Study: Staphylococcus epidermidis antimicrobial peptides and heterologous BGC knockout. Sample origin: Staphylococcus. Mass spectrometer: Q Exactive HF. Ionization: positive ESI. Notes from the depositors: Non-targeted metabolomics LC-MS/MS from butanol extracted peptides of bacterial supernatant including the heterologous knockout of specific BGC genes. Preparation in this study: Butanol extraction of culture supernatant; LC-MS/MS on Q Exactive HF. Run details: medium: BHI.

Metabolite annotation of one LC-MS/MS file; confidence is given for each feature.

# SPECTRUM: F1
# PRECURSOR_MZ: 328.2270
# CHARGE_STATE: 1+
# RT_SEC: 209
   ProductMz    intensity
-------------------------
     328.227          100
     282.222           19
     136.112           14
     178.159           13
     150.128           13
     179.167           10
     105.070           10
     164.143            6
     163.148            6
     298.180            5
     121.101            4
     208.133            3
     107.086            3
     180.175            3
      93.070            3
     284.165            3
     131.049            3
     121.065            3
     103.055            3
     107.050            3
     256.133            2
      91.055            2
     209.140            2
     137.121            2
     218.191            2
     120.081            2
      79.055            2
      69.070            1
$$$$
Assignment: Ion formula C21H30NO2+; adduct and structure open. Class: Carboxylic acids and derivatives. Confidence 0.99.
Annotated peaks: m/z 69.070 C5H9+; m/z 79.055 C6H7+; m/z 91.055 C7H7+; m/z 93.070 C7H9+; m/z 103.055 C8H7+; m/z 105.070 C8H9+; m/z 107.050 C7H7O+; m/z 107.086 C8H11+; m/z 120.081 C8H10N+; m/z 121.065 C8H9O+; m/z 121.101 C9H13+; m/z 131.049 C9H7O+; m/z 136.112 C9H14N+; m/z 150.128 C10H16N+; m/z 163.148 C12H19+; m/z 164.143 C11H18N+; m/z 178.159 C12H20N+; m/z 180.175 C12H22N+; m/z 208.133 C12H18NO2+; m/z 218.191 C15H24N+; m/z 256.133 C16H18NO2+; m/z 282.222 C20H28N+; m/z 284.165 C18H22NO2+; m/z 298.180 C19H24NO2+; m/z 328.227 C21H30NO2+ precursor

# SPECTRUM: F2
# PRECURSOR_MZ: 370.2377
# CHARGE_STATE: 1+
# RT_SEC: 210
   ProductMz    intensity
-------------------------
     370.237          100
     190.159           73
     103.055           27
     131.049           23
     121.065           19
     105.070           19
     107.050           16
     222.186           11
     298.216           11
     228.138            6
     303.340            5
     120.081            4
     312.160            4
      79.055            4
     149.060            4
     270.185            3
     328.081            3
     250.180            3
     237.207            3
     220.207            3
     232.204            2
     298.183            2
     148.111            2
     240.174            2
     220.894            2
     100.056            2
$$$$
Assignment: Ion formula C23H32NO3+; adduct and structure open. Confidence 0.96.
Annotated peaks: m/z 79.055 C6H7+; m/z 103.055 C8H7+; m/z 105.070 C8H9+; m/z 107.050 C7H7O+; m/z 120.081 C8H10N+; m/z 121.065 C8H9O+; m/z 131.049 C9H7O+; m/z 149.060 C9H9O2+; m/z 190.159 C13H20N+; m/z 222.186 C14H24NO+; m/z 312.160 C19H22NO3+; m/z 370.237 C23H32NO3+ precursor

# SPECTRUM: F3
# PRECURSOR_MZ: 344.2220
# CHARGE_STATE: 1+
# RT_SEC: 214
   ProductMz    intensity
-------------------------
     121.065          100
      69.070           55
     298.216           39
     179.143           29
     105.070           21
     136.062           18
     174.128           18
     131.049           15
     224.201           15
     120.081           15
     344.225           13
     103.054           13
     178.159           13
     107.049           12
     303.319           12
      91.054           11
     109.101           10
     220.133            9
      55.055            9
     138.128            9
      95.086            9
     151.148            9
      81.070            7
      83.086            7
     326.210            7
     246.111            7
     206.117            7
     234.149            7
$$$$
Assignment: Ion formula C21H30NO3+; adduct and structure open. Confidence 1.00.
Annotated peaks: m/z 55.055 C4H7+; m/z 69.070 C5H9+; m/z 81.070 C6H9+; m/z 83.086 C6H11+; m/z 91.054 C7H7+; m/z 95.086 C7H11+; m/z 103.054 C8H7+; m/z 105.070 C8H9+; m/z 107.049 C7H7O+; m/z 109.101 C8H13+; m/z 120.081 C8H10N+; m/z 121.065 C8H9O+; m/z 131.049 C9H7O+; m/z 138.128 C9H16N+; m/z 174.128 C12H16N+; m/z 178.159 C12H20N+; m/z 179.143 C12H19O+; m/z 206.117 C12H16NO2+; m/z 220.133 C13H18NO2+; m/z 224.201 C14H26NO+; m/z 234.149 C14H20NO2+; m/z 298.216 C20H28NO+; m/z 344.225 C21H30NO3+ precursor

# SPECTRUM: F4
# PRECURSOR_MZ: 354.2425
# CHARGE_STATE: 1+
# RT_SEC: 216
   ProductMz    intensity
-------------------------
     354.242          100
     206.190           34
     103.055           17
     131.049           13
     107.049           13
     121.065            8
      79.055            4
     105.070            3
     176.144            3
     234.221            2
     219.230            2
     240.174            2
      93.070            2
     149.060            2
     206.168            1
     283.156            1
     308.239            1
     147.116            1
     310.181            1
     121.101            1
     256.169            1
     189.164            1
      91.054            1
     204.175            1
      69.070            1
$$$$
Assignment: Ion formula C23H32NO2+; adduct and structure open. Confidence 0.99.
Annotated peaks: m/z 79.055 C6H7+; m/z 93.070 C7H9+; m/z 103.055 C8H7+; m/z 105.070 C8H9+; m/z 107.049 C7H7O+; m/z 121.065 C8H9O+; m/z 131.049 C9H7O+; m/z 149.060 C9H9O2+; m/z 176.144 C12H18N+; m/z 206.190 C14H24N+; m/z 234.221 C16H28N+; m/z 354.242 C23H32NO2+ precursor

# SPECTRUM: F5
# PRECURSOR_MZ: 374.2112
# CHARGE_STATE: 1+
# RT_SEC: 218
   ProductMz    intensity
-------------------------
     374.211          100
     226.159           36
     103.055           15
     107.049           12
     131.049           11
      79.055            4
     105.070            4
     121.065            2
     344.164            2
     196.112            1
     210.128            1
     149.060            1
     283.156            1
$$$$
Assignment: Ion formula C25H28NO2+; adduct and structure open. Confidence 0.99.
Annotated peaks: m/z 79.055 C6H7+; m/z 103.055 C8H7+; m/z 105.070 C8H9+; m/z 107.049 C7H7O+; m/z 121.065 C8H9O+; m/z 131.049 C9H7O+; m/z 226.159 C16H20N+; m/z 374.211 C25H28NO2+ precursor

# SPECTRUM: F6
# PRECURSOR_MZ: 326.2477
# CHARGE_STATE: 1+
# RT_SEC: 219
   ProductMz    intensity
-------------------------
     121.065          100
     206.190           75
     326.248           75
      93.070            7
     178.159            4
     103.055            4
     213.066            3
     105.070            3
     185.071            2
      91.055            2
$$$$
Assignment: C22H32NO+; most likely C22H31NO as [M+H]+. No structure assigned. Confidence 0.86.
Annotated peaks: m/z 93.070 C7H9+; m/z 121.065 C8H9O+; m/z 206.190 C14H24N+; m/z 326.248 C22H32NO+ precursor
Chance of each structure for C22H31NO [M+H]+: Oc1ccc(CCNCCCCCCCCc2ccccc2)cc1 (in silico) 17%; other 83%

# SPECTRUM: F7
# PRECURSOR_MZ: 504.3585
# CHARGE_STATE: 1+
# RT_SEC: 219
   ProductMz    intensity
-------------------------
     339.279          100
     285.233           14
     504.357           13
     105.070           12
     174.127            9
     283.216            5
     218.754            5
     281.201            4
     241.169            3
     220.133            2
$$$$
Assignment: No annotation.

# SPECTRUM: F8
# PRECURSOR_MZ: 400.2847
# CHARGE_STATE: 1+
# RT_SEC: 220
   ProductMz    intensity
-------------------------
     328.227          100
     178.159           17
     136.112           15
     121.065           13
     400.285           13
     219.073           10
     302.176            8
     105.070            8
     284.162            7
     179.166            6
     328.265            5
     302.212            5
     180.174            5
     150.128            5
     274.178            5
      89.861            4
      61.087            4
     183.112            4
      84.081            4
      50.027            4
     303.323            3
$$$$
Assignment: Ion formula C25H38NO3+; adduct and structure open. Confidence 0.98.
Annotated peaks: m/z 105.070 C8H9+; m/z 121.065 C8H9O+; m/z 136.112 C9H14N+; m/z 150.128 C10H16N+; m/z 178.159 C12H20N+; m/z 180.174 C12H22N+; m/z 302.176 C18H24NO3+; m/z 302.212 C19H28NO2+; m/z 328.227 C21H30NO2+; m/z 328.265 C22H34NO+; m/z 400.285 C25H38NO3+ precursor
